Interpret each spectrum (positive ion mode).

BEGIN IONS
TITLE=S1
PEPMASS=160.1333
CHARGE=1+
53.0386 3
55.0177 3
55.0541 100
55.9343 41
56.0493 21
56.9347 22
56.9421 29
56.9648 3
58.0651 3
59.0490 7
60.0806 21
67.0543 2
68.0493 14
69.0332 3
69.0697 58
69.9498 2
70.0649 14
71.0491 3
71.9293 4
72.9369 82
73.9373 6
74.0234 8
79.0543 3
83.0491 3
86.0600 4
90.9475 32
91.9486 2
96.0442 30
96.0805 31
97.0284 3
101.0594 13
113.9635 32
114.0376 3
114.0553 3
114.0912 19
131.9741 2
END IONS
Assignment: The ion is C8H18NO2+. Retention time: 0.9 min.

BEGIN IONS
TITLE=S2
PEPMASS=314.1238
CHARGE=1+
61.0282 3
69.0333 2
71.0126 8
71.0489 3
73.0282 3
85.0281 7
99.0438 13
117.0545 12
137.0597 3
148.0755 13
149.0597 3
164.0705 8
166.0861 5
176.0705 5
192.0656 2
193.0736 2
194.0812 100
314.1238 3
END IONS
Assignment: Ion C14H20NO7+, likely [M+H]+ of C14H19NO7; structure open. Retention time: 0.9 min.

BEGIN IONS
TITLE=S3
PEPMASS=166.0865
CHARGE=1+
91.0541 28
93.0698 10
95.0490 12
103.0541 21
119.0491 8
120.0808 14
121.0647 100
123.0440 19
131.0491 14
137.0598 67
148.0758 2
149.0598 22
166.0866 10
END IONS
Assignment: The ion is C9H12NO2+. Likely class: Tetrahydroisoquinolines. Retention time: 0.9 min.

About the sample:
Sample origin: Piper
Mass spectrometer: Orbitrap ID-X
Preparation in this study: Leaf tissue extracted with ethanol/water (75:25); LC-HRMS on Orbitrap ID-X, dd-MS2 acquisition, 1 uL injection.
Run details: method: LC-HRMS Orbitrap ID-X, dd-MS2, 1 uL injection; extract: ethanol/water 75:25; material: leaf
Data set: Piper Plants LC-HRMS Screening
MassIVE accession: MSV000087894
